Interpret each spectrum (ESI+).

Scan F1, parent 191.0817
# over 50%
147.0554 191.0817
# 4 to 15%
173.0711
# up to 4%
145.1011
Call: The ion is C10H11N2O2+. Retention time: 3.6 min.
Peaks: 191.0817 = precursor; 173.0711 = C10H9N2O+ (loss of H2O); 147.0554 = C8H7N2O+ (loss of C2H4O)

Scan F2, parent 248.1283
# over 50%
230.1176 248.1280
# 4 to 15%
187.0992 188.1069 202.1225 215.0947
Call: The ion is C14H18NO3+. Retention time: 3.7 min.
Peaks: 248.1280 = precursor; 230.1176 = C14H16NO2+ (loss of H2O); 202.1225 = C13H16NO+ (loss of CH2O2); 188.1069 = C12H14NO+ (loss of C2H4O2)

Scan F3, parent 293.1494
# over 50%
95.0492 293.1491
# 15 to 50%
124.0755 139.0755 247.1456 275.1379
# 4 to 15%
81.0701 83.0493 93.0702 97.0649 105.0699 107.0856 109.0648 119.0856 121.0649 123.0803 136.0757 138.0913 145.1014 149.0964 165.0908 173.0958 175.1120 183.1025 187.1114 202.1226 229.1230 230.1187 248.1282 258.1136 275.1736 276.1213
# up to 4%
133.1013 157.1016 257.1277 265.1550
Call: The ion is C15H21N2O4+. Retention time: 3.7 min.
Peaks: 293.1491 = precursor; 275.1379 = C15H19N2O3+ (loss of H2O); 265.1550 = C14H21N2O3+ (loss of CO); 257.1277 = C15H17N2O2+ (loss of 2 H2O); 248.1282 = C14H18NO3+ (loss of CH3NO); 202.1226 = C13H16NO+ (loss of C2H5NO3); 187.1114 = C13H15O+; 183.1025 = C10H15O3+; 175.1120 = C12H15O+; 173.0958 = C12H13O+; 165.0908 = C10H13O2+; 157.1016 = C12H13+; 149.0964 = C10H13O+; 139.0755 = C8H11O2+; 138.0913 = C8H12NO+; 136.0757 = C8H10NO+; 124.0755 = C7H10NO+; 123.0803 = C8H11O+; 121.0649 = C8H9O+; 119.0856 = C9H11+; 109.0648 = C7H9O+; 107.0856 = C8H11+; 105.0699 = C8H9+; 97.0649 = C6H9O+; 95.0492 = C6H7O+; 93.0702 = C7H9+; 83.0493 = C5H7O+; 81.0701 = C6H9+

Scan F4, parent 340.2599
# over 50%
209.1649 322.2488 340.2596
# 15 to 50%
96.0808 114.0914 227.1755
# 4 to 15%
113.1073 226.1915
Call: The ion is C18H34N3O3+. Class: Lactams. Retention time: 3.8 min.
Peaks: 340.2596 = precursor; 322.2488 = C18H32N3O2+ (loss of H2O); 227.1755 = C12H23N2O2+; 226.1915 = C12H24N3O+; 209.1649 = C12H21N2O+; 114.0914 = C6H12NO+; 113.1073 = C6H13N2+; 96.0808 = C6H10N+

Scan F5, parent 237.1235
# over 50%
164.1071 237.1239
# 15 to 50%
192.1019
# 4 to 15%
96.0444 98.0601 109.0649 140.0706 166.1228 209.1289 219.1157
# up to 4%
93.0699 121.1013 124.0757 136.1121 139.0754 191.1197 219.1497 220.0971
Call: The ion is C12H17N2O3+. Retention time: 3.8 min.
Peaks: 237.1239 = precursor; 220.0971 = C12H14NO3+ (loss of NH3); 209.1289 = C11H17N2O2+ (loss of CO); 192.1019 = C11H14NO2+ (loss of CH3NO); 166.1228 = C10H16NO+ (loss of C2HNO2); 164.1071 = C10H14NO+ (loss of C2H3NO2); 140.0706 = C7H10NO2+ (loss of C5H7NO); 139.0754 = C8H11O2+ (loss of C4H6N2O); 124.0757 = C7H10NO+; 109.0649 = C7H9O+; 98.0601 = C5H8NO+; 96.0444 = C5H6NO+; 93.0699 = C7H9+

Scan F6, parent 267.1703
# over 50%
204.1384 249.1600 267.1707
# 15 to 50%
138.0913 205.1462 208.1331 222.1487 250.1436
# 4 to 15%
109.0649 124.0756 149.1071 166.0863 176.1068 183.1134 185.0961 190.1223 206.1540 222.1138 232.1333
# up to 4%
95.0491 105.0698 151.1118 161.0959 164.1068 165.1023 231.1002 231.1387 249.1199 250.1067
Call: The ion is C14H23N2O3+. Retention time: 3.8 min.
Peaks: 267.1707 = precursor; 250.1436 = C14H20NO3+ (loss of NH3); 249.1600 = C14H21N2O2+ (loss of H2O); 232.1333 = C14H18NO2+ (loss of H2O + NH3); 222.1487 = C13H20NO2+ (loss of CH3NO); 208.1331 = C12H18NO2+ (loss of C2H5NO); 206.1540 = C13H20NO+ (loss of CH3NO2); 205.1462 = C13H19NO+•; 204.1384 = C13H18NO+ (loss of CH5NO2); 190.1223 = C12H16NO+ (loss of C2H7NO2); 185.0961 = C13H13O+ (loss of CH10N2O2); 183.1134 = C9H15N2O2+ (loss of C5H8O); 176.1068 = C11H14NO+ (loss of C3H9NO2); 166.0863 = C9H12NO2+; 149.1071 = C9H13N2+; 138.0913 = C8H12NO+; 124.0756 = C7H10NO+; 109.0649 = C7H9O+

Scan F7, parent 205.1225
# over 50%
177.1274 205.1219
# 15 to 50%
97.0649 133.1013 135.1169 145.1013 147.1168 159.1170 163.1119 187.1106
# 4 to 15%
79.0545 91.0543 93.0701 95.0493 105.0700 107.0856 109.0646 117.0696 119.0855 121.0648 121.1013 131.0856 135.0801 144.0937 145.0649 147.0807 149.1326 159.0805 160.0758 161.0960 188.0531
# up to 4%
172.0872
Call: The ion is C13H17O2+. Retention time: 3.8 min.
Peaks: 205.1219 = precursor; 177.1274 = C12H17O+ (loss of CO); 163.1119 = C11H15O+ (loss of C2H2O); 161.0960 = C11H13O+ (loss of C2H4O); 159.0805 = C11H11O+ (loss of C2H6O); 149.1326 = C11H17+ (loss of C2O2); 147.1168 = C11H15+ (loss of C2H2O2); 147.0807 = C10H11O+ (loss of C3H6O); 145.0649 = C10H9O+ (loss of C3H8O); 135.1169 = C10H15+ (loss of C3H2O2); 135.0801 = C9H11O+ (loss of C4H6O); 131.0856 = C10H11+ (loss of C3H6O2); 121.0648 = C8H9O+ (loss of C5H8O); 119.0855 = C9H11+ (loss of C4H6O2); 117.0696 = C9H9+ (loss of C4H8O2); 109.0646 = C7H9O+ (loss of C6H8O); 107.0856 = C8H11+ (loss of C5H6O2); 105.0700 = C8H9+; 97.0649 = C6H9O+; 95.0493 = C6H7O+; 93.0701 = C7H9+; 91.0543 = C7H7+; 79.0545 = C6H7+

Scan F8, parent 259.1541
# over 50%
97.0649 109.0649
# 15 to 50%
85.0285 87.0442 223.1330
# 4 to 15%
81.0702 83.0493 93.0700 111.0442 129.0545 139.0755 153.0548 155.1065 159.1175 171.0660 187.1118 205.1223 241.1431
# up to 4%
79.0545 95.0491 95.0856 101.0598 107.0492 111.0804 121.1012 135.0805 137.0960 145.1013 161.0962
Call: Likely formula C13H22O5 ([M+H]+, ion C13H23O5+). Retention time: 3.8 min.
Peaks: 241.1431 = C13H21O4+ (loss of H2O); 223.1330 = C13H19O3+ (loss of 2 H2O); 205.1223 = C13H17O2+ (loss of 3 H2O); 187.1118 = C13H15O+ (loss of H8O4); 171.0660 = C8H11O4+ (loss of C5H12O); 155.1065 = C9H15O2+; 139.0755 = C8H11O2+; 129.0545 = C6H9O3+; 111.0442 = C6H7O2+; 109.0649 = C7H9O+; 97.0649 = C6H9O+; 93.0700 = C7H9+; 87.0442 = C4H7O2+; 85.0285 = C4H5O2+; 83.0493 = C5H7O+; 81.0702 = C6H9+

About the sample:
Source given for the study: environmental samples
Instrument: Q Exactive
Preparation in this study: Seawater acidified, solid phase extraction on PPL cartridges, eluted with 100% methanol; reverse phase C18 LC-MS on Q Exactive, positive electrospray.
Extract: solid phase extraction (PPL), methanol
Method: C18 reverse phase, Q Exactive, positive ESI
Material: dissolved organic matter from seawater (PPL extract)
Data set: Lab ETNP 2017 and 2018
